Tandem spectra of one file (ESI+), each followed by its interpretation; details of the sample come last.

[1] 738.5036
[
164.0089: 613 [C2H8NNaO4P+]
184.0735: 971
313.2740: 256 [C19H37O3+]
575.5049: 341 [C37H67O4+ (C2H7NNaO4P lost)]
597.4878: 443
599.5029: 999 [C37H68NaO4+ (C2H6NO4P lost)]
600.5087: 401
601.5182: 607 [C37H70NaO4+ (C2H4NO4P lost)]
695.4634: 222 [C37H69NaO8P+ (C2H5N lost)]
738.5009: 393 [precursor]
]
Ion formula C39H74NNaO8P+; adduct and structure open. Class: Glycerophospholipids. Eluted at 8.8 min.

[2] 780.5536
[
146.9819: 160
184.0737: 999
185.0768: 57
573.4892: 52 [C37H65O4+]
595.4696: 131
596.4734: 56
719.4629: 103
720.4668: 46
778.5350: 157
780.5504: 81 [precursor]
]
Likely formula C44H78NO8P ([M+H]+, ion C44H79NO8P+). Class: Glycerophospholipids. Eluted at 9.0 min.

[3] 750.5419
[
146.9818: 116
184.0738: 999
361.2741: 73 [C23H37O3+]
385.2723: 92
547.4752: 45
569.4526: 112 [C30H66O7P+ (C13H11N lost)]
609.5212: 84
693.4480: 61
]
Ion formula C43H77NO7P+; adduct and structure open. Class: Glycerophospholipids. Eluted at 9.0 min.

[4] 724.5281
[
133.1013: 86 [C10H13+]
184.0734: 110
203.1797: 125 [C15H23+]
266.2847: 117 [C18H36N+]
279.2690: 147 [C19H35O+]
361.2742: 999 [C23H37O3+]
362.2776: 245
364.2623: 292
542.4905: 154
666.4835: 129 [C38H69NO6P+ (C3H6O lost)]
]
Ion formula C41H75NO7P+; adduct and structure open. Class: Glycerophospholipids. Eluted at 9.0 min.

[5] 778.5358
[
146.9821: 112
184.0737: 999
595.4702: 101
596.4730: 46
719.4612: 79 [C41H68O8P+ (C3H9N lost)]
720.4653: 40
778.5351: 117 [precursor]
]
[M+H]+ of PC 36:6, C44H76NO8P. Eluted at 9.1 min.

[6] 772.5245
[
86.0973: 65 [C5H12N+]
146.9822: 437 [C2H5NaO4P+]
164.0084: 62 [C2H8NNaO4P+]
184.0735: 999
185.0768: 77
573.4877: 198
595.4715: 509
719.4650: 282
729.4838: 92 [C41H71NaO7P+ (C2H5N lost)]
772.5226: 94 [precursor]
]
Ion formula C43H76NNaO7P+; adduct and structure open. Class: Glycerophospholipids. This ion alone may not settle the call. Eluted at 9.2 min.

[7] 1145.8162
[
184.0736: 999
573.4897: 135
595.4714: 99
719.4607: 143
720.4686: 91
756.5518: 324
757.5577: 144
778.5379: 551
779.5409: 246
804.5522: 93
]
No annotation. Eluted at 9.2 min.

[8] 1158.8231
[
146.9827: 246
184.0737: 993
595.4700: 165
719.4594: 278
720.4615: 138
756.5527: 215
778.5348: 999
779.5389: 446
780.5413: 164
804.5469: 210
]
Not annotated. Eluted at 9.3 min.

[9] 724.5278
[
119.0853: 84 [C9H11+]
184.0738: 338
203.1791: 87 [C15H23+]
266.2840: 118 [C18H36N+]
279.2690: 139 [C19H35O+]
361.2750: 999 [C23H37O3+]
362.2780: 262
364.2617: 270
542.4920: 75 [C36H64NO2+ (C5H11O5P lost)]
583.5076: 106 [C39H67O3+ (C2H8NO4P lost)]
]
Ion formula C41H75NO7P+; adduct and structure open. Class: Glycerophospholipids. Eluted at 9.5 min.

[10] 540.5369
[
184.0718: 104
256.2640: 831 [C16H34NO+]
257.2673: 64
282.2805: 75 [C18H36NO+]
283.2633: 364 [C18H35O2+]
284.2967: 295
311.2954: 600 [C20H39O2+]
312.3029: 145
538.5173: 88
540.5345: 999 [precursor]
]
Ion formula C34H70NO3+; adduct and structure open. Eluted at 9.6 min.

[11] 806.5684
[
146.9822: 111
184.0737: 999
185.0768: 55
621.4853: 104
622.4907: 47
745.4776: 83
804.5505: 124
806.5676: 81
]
Likely formula C46H80NO8P ([M+H]+, ion C46H81NO8P+). Eluted at 9.7 min.

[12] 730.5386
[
95.0859: 43 [C7H11+]
109.1011: 41 [C8H13+]
184.0739: 665
589.5190: 999 [C38H69O4+ (C2H8NO4P lost)]
590.5227: 418
591.5244: 78
]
Ion formula C40H77NO8P+; adduct and structure open. Class: Glycerophospholipids. Eluted at 9.7 min.

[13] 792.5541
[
184.0738: 999
185.0774: 65
341.3068: 43 [C21H41O3+]
354.2807: 42 [C24H36NO+]
651.5348: 765 [C43H71O4+ (C2H8NO4P lost)]
652.5386: 362
653.5402: 97
]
Ion formula C45H79NO8P+; adduct and structure open. Class: Glycerophospholipids. Eluted at 9.7 min.

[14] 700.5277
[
95.0859: 42 [C7H11+]
184.0737: 656
266.2843: 81 [C18H36N+]
279.2677: 90 [C19H35O+]
337.2743: 999 [C21H37O3+]
338.2775: 238
364.2621: 170
559.5099: 65 [C37H67O3+ (C2H8NO4P lost)]
]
Ion formula C39H75NO7P+; adduct and structure open. Class: Glycerophospholipids. Eluted at 9.7 min.

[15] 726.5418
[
184.0739: 465
337.2749: 298 [C21H37O3+]
338.2782: 85
361.2740: 319 [C23H37O3+]
362.2775: 86
364.2631: 83
585.5236: 306 [C39H69O3+ (C2H8NO4P lost)]
586.5281: 143
589.5193: 999 [C38H69O4+ (C3H8NO3P lost)]
590.5228: 265
]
Ion formula C41H77NO7P+; adduct and structure open. Class: Glycerophospholipids. Eluted at 9.8 min.

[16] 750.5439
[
184.0739: 432
279.2687: 107 [C19H35O+]
359.2593: 122 [C23H35O3+]
361.2741: 86 [C23H37O3+]
364.2615: 191 [C18H39NO4P+]
387.2898: 999 [C25H39O3+]
388.2930: 307
609.5238: 95 [C41H69O3+ (C2H8NO4P lost)]
611.5389: 237 [C41H71O3+ (C2H6NO4P lost)]
612.5406: 87
]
Ion formula C43H77NO7P+; adduct and structure open. Class: Glycerophospholipids. Eluted at 9.8 min.

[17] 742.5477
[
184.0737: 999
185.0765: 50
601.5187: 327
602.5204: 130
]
No annotation. Eluted at 10.0 min.

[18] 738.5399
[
184.0738: 999
185.0770: 147
186.0780: 91
361.2749: 123 [C23H37O3+]
597.4885: 104
598.4892: 42
601.5179: 193 [C39H69O4+ (C3H8NO3P lost)]
602.5220: 49
]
ether phosphatidylcholine; PC O-34:5; C42H76NO7P; [M+H]+. Only the total of carbons and double bonds is known. Eluted at 10.1 min.

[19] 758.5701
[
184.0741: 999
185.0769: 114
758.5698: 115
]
Level 3: PC 34:2 | C42H80NO8P | [M+H]+. Eluted at 10.1 min.

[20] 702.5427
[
184.0734: 999
185.0778: 45
337.2745: 193 [C21H37O3+]
338.2785: 45
561.5208: 130
562.5284: 66
]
Ion formula C39H77NO7P+; adduct and structure open. Class: Glycerophospholipids. Eluted at 10.2 min.

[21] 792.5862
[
164.0086: 124
184.0736: 999
185.0768: 60
627.5350: 45 [C41H71O4+ (C5H12NO3P lost)]
649.5156: 150
650.5206: 71
653.5526: 90 [C43H73O4+ (C3H10NO3P lost)]
747.4926: 66
790.5369: 135
792.5879: 49 [precursor]
]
Level 3: PC O-38:6 | C46H82NO7P | [M+H]+. Eluted at 10.2 min.

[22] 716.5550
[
184.0739: 999
185.0759: 52
575.5033: 171 [C37H67O4+ (C3H12NO3P lost)]
576.5074: 61
577.5187: 498 [C37H69O4+ (C3H10NO3P lost)]
578.5219: 182
716.5593: 55 [precursor]
]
[M+H]+ of PC O-32:2, C40H78NO7P (rule-based lipid annotation). Eluted at 10.3 min.

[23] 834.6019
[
146.9819: 45
184.0732: 999
185.0768: 52
208.0000: 53 [C5H7NO6P+]
284.0008: 64
575.5029: 357 [C37H67O4+]
576.5099: 101 [C33H71NO4P+]
651.5338: 74
653.5482: 128
834.6010: 118 [precursor]
]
[M+H]+ of PC 40:6, C48H84NO8P. Eluted at 10.9 min.

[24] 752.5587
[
184.0738: 999
203.1801: 88 [C15H23+]
269.2269: 61 [C20H29+]
294.3167: 72 [C20H40N+]
307.3011: 103 [C21H39O+]
361.2733: 664 [C23H37O3+]
362.2769: 190
389.3048: 158 [C25H41O3+]
392.2930: 193
611.5396: 94 [C41H71O3+ (C2H8NO4P lost)]
]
Ion formula C43H79NO7P+; adduct and structure open. Eluted at 11.0 min.

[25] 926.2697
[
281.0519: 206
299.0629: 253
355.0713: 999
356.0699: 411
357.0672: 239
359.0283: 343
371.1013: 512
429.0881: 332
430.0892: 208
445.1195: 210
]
No annotation. Eluted at 11.5 min.

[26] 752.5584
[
119.0858: 99 [C9H11+]
184.0738: 729
203.1802: 169 [C15H23+]
307.2997: 135 [C21H39O+]
361.2750: 999 [C23H37O3+]
362.2780: 242
389.3050: 140 [C25H41O3+]
392.2917: 259 [C20H43NO4P+]
611.5406: 113 [C41H71O3+ (C2H8NO4P lost)]
694.5145: 101 [C40H73NO6P+ (C3H6O lost)]
]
Ion formula C43H79NO7P+; adduct and structure open. Class: Glycerophospholipids. Eluted at 11.6 min.

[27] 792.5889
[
184.0740: 999
185.0785: 80
194.9995: 105
198.9749: 120
653.5543: 90 [C43H73O4+ (C3H10NO3P lost)]
654.5433: 50
730.4913: 49
789.4655: 190
790.4634: 83
792.5872: 100 [precursor]
]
Lipid: PC O-38:6 (C46H82NO7P, [M+H]+). Eluted at 11.7 min.

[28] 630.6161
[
252.2691: 78 [C17H34N+]
264.2693: 999 [C18H34N+]
265.2734: 214
282.2791: 132 [C18H36NO+]
283.2793: 49
630.6102: 42
]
ceramide; Cer 18:1;O2/24:1; C42H81NO3; [M+H-H2O]+. Eluted at 11.7 min.

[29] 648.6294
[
252.2688: 113 [C17H34N+]
264.2692: 999 [C18H34N+]
265.2728: 212
282.2794: 177 [C18H36NO+]
630.6180: 58 [C42H80NO2+ (H2O lost)]
]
Level 3: Cer 18:1;O2/24:1 | C42H81NO3 | [M+H]+. Eluted at 11.7 min.

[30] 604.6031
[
209.0774: 46
252.2705: 73
264.2697: 999 [C18H34N+]
265.2700: 222
282.2785: 142 [C18H36NO+]
601.5231: 95
602.5372: 72
]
[M+H-H2O]+ of Cer 18:1;O2/22:0, C40H79NO3 (rule-based lipid annotation). Eluted at 11.8 min.

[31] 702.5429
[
97.0992: 57
123.0392: 61
265.2531: 91 [C18H33O+]
266.2855: 116 [C18H36N+]
267.2887: 67
279.2681: 74 [C19H35O+]
285.1315: 67
339.2905: 999 [C21H39O3+]
340.2940: 240
364.2627: 241
]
Ion formula C39H77NO7P+; adduct and structure open. Class: Glycerophospholipids. Eluted at 12.3 min.

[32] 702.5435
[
135.1168: 43 [C10H15+]
266.2845: 66 [C18H36N+]
279.2694: 94 [C19H35O+]
339.2898: 999 [C21H39O3+]
340.2932: 238
364.2614: 163 [C18H39NO4P+]
561.5223: 61 [C37H69O3+ (C2H8NO4P lost)]
]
Likely formula C39H76NO7P ([M+H]+, ion C39H77NO7P+). Class: Glycerophospholipids. Eluted at 13.1 min.

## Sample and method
MS platform: maXis
Sample metadata: blank injection
Study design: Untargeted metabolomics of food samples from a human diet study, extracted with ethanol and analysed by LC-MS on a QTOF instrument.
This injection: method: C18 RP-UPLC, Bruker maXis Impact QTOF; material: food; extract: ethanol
Study: ONR - Human Diet - QTOF
